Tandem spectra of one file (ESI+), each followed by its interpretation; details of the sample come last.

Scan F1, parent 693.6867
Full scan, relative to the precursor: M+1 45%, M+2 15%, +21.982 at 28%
above 40% of base peak: 411.4305 [C26H55N2O+], 100.1120 [C6H14N+], 381.3834 [C24H49N2O+], 675.6757 [C44H87N2O2+ (H2O lost)] | 10-40%: 364.3571 [C24H46NO+], 394.4043 [C26H52NO+], 117.1385 [C6H17N2+] | below 10%: 83.0856 [C6H11+]
Call: Ion formula probably C44H89N2O3+. Estimated probability 0.80. It comes off at 18.2 min.

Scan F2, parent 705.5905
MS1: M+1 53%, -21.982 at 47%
above 40% of base peak: 184.0733 [C5H15NO4P+] | below 10%: 86.0964 [C5H12N+]
Call: Ion formula C39H82N2O6P+; adduct and structure open. Estimated probability 1.00. It comes off at 17.7 min.

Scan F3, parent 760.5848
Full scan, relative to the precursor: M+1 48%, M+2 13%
above 40% of base peak: 184.0733 [C5H15NO4P+] | below 10%: 86.0963 [C5H12N+], 124.9998
Call: Ion C42H83NO8P+, likely [M+H]+ of C42H82NO8P; structure open. Estimated probability 0.94. It comes off at 18.3 min.

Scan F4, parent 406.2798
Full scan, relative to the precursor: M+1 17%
above 40% of base peak: 185.0809 [C9H13O4+], 129.0180 [C5H5O4+] | 10-40%: 157.0128 [C6H5O5+], 259.1519, 121.0281 [C7H5O2+], 354.6953, 354.7526
Call: Ion C20H40NO7+, likely [M+NH4]+ of C20H36O7; structure open. Class: Carboxylic acids and derivatives. Estimated probability 0.98. It comes off at 17.5 min.
Candidates for C20H36O7 [M+NH4]+, with the chance of each: CCCCCCOC(=O)C(O)(CC(=O)OCCCC)CC(=O)OCCCC: 28%; CCCCCCOC(=O)CC(O)(CC(=O)OCCCC)C(=O)OCCCC (in silico): 15%; tributyl 2-ethoxypropane-1,2,3-tricarboxylate, CCCCOC(=O)CC(CC(=O)OCCCC)(OCC)C(=O)OCCCC: 4%; other: 53%

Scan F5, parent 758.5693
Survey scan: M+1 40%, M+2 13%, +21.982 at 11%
above 40% of base peak: 184.0733 [C5H15NO4P+] | 10-40%: 74.0964 [C4H12N+] | below 10%: 86.0963 [C5H12N+], 414.3732 [C28H48NO+], 384.3250 [C26H42NO+], 105.0699, 386.3422, 124.9996
Call: Lipid: PC 34:2 (C42H80NO8P, [M+H]+). It comes off at 17.7 min.

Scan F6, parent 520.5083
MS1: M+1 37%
above 40% of base peak: 264.2683 [C18H34N+] | 10-40%: 252.2688 [C17H34N+], 282.2786 [C18H36NO+] | below 10%: 177.0547, 256.2623
Call: Cer 18:1;O2/16:0, C34H67NO3, [M+H-H2O]+; ceramide by its class-specific fragments. Double-bond positions are not determined. It comes off at 18.2 min.

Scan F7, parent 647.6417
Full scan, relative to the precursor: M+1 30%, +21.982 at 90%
above 40% of base peak: 100.1119 [C6H14N+], 381.3828 [C24H49N2O+], 383.3996 [C24H51N2O+] | 10-40%: 364.3574 [C24H46NO+], 647.6466 [C42H83N2O2+ (precursor)], 366.3703, 117.1386 [C6H17N2+], 388.2942, 340.0780, 629.9879, 429.0740, 471.4445, 372.9096
Call: Ion C42H83N2O2+, likely [M+H]+ of C42H82N2O2; structure open. Estimated probability 0.94. It comes off at 17.3 min.
Candidates for C42H82N2O2 [M+H]+, with the chance of each: CCCCCCCCC=CCCCCCCCC(=O)NCCCCC(C)NC(=O)CCCCCCCCCCCCCCCCC: 20%; CCCCCCCCC=CCCCCCCCC(=O)NCCCCCCNC(=O)CCCCCCCCCCCCCCCCC (in silico): 13%; other: 67%

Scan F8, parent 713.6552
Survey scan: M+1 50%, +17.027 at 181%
above 40% of base peak: 414.3725 [C28H48NO+], 105.0698 [C8H9+], 384.3253 [C26H42NO+] | 10-40%: 401.3518 [C26H45N2O+], 431.3990 [C28H51N2O+], 131.0855 [C10H11+] | below 10%: 117.0697 [C9H9+], 355.2981 [C25H39O+], 122.0961 [C8H12N+], 145.1005 [C11H13+], 367.3004
Call: Formula only (level 4): C46H84N2O3, [M+H]+. It comes off at 18.2 min.

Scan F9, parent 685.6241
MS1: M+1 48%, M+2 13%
above 40% of base peak: 386.3413 [C26H44NO+], 105.0698 [C8H9+], 384.3258 [C26H42NO+] | 10-40%: 401.3518 [C26H45N2O+], 403.3676 [C26H47N2O+] | below 10%: 131.0855 [C10H11+], 117.0697 [C9H9+], 355.2988 [C25H39O+], 122.0962 [C8H12N+], 145.1013, 367.2997
Call: Ion formula probably C44H81N2O3+. Estimated probability 0.67. It comes off at 17.2 min.
Candidates for C44H80N2O3 [M+H]+, with the chance of each: CCCCCCCCCCCCCCCCCC(=O)NCc1cccc(CNC(=O)CCCCCCCCCCC(O)CCCCCC)c1: 15%; CCCCCCCCCCCCCCCCCC(=O)NCc1ccc(CNC(=O)CCCCCCCCCCC(O)CCCCCC)cc1 (in silico): 4%; other: 81%

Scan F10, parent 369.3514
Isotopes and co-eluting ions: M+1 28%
above 40% of base peak: 369.3510 [C27H45+ (precursor)], 147.1166 [C11H15+], 161.1323 [C12H17+], 95.0854 [C7H11+], 135.1167 [C10H15+], 109.1011 [C8H13+] | 10-40%: 81.0698 [C6H9+], 175.1479 [C13H19+], 149.1324 [C11H17+], 83.0854 [C6H11+], 198.1850, 215.1793 [C16H23+], 121.1009 [C9H13+], 133.1009 [C10H13+], 123.1166 [C9H15+], 189.1638 [C14H21+], 203.1794 [C15H23+], 69.0699 [C5H9+], 97.1009 [C7H13+], 107.0854 [C8H11+], 243.2098 [C18H27+], 105.0698 [C8H9+], 259.2418 [C19H31+], 163.1477 [C12H19+], 233.2255 [C17H29+], 119.0853 [C9H11+], 93.0698 [C7H9+], 201.1635 [C15H21+], 71.0856 [C5H11+] | below 10%: 57.0700 [C4H9+], 111.1165 [C8H15+], 257.2256 [C19H29+], 287.2724 [C21H35+ (C6H10 lost)], 137.1324 [C10H17+], 67.0543 [C5H7+], 273.2568 [C20H33+ (C7H12 lost)]
Call: Ion formula C27H45+; adduct and structure open. Estimated probability 1.00. It comes off at 17.7 min.

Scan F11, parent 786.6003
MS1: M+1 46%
above 40% of base peak: 184.0732 [C5H15NO4P+] | below 10%: 86.0964 [C5H12N+]
Call: Ion formula C44H85NO8P+; adduct and structure open. Class: Glycerophospholipids. Estimated probability 1.00. It comes off at 18.4 min.

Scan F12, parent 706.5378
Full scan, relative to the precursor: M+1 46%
above 40% of base peak: 184.0732 [C5H15NO4P+] | below 10%: 86.0963 [C5H12N+]
Call: [M+H]+ of PC 30:0, C38H76NO8P (rule-based lipid annotation). It comes off at 17.3 min.

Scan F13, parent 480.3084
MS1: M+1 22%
above 40% of base peak: 339.2889 [C21H39O3+] | 10-40%: 95.0852 [C7H11+] | below 10%: 69.0701 [C5H9+], 97.1013 [C7H13+], 83.0857 [C6H11+], 81.0699 [C6H9+], 121.1011 [C9H13+], 57.0337 [C3H5O+], 265.2532 [C18H33O+], 57.0703 [C4H9+], 85.1011, 135.1167, 71.0856, 109.1012, 93.0698, 67.0543, 91.9977
Call: Lipid: LPE 18:1 (C23H46NO7P, [M+H]+). It comes off at 18.0 min.

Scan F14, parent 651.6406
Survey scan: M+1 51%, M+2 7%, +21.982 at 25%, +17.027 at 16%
above 40% of base peak: 369.3830 [C23H49N2O+], 381.3836 [C24H49N2O+], 633.6287 [C41H81N2O2+ (H2O lost)], 100.1121 [C6H14N+] | 10-40%: 364.3573 [C24H46NO+], 352.3573 [C23H46NO+], 148.8997, 117.1388 [C6H17N2+], 306.1482 | below 10%: 206.8260, 103.9524, 174.0565, 67.0012
Call: Ion C41H83N2O3+; neutral C41H82N2O3, RDBE 2; structure open. It comes off at 16.7 min.

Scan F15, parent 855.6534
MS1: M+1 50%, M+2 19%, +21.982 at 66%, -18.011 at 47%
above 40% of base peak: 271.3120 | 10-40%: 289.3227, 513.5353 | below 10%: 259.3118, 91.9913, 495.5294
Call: Not annotated. It comes off at 16.5 min.

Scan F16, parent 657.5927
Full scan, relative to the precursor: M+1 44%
above 40% of base peak: 358.3098 [C24H40NO+], 105.0698 [C8H9+], 384.3257 [C26H42NO+] | 10-40%: 375.3363 [C24H43N2O+], 401.3525 [C26H45N2O+], 131.0854 [C10H11+] | below 10%: 117.0697 [C9H9+], 122.0962 [C8H12N+], 355.3001 [C25H39O+], 145.1014 [C11H13+]
Call: Ion formula probably C42H77N2O3+. Estimated probability 0.65. It comes off at 18.4 min.

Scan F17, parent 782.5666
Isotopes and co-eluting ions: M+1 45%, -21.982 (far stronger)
above 40% of base peak: 146.9816 [C2H5NaO4P+], 599.4990 [C37H68NaO4+] | 10-40%: 86.0963 [C5H12N+], 577.5186 [C37H69O4+] | below 10%: 723.4907 [C39H73NaO8P+ (C3H9N lost)], 95.0853 [C7H11+], 109.1010 [C8H13+], 71.0855 [C5H11+], 57.0701 [C4H9+], 97.1011 [C7H13+], 83.0856, 69.0700, 97.0757, 484.1748, 467.2513, 782.5549
Call: [M+Na]+ of PC 34:1, C42H82NO8P. Estimated probability 0.91. It comes off at 18.4 min.

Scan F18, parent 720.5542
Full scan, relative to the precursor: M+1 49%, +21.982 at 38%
above 40% of base peak: 184.0733 [C5H15NO4P+] | below 10%: 86.0963 [C5H12N+]
Call: Ion formula C39H79NO8P+; adduct and structure open. Estimated probability 1.00. It comes off at 17.7 min.

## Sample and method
Species: Homo sapiens
MS platform: Thermo Q Exactive Orbitrap
Preparation in this study: Cells washed with saline, scraped into cold methanol with internal standards; polar lipids analysed on a C18 column (A549 also on C30), positive mode, Q Exactive Orbitrap, full scan 220-2500 m/z at 140,000 resolution.
Run details: material: lung cancer cells; method: reversed phase C30, positive mode; strain: A549; genotype: wild type; time: 24 hours; treatment: 13C3 serine tracer
Dataset: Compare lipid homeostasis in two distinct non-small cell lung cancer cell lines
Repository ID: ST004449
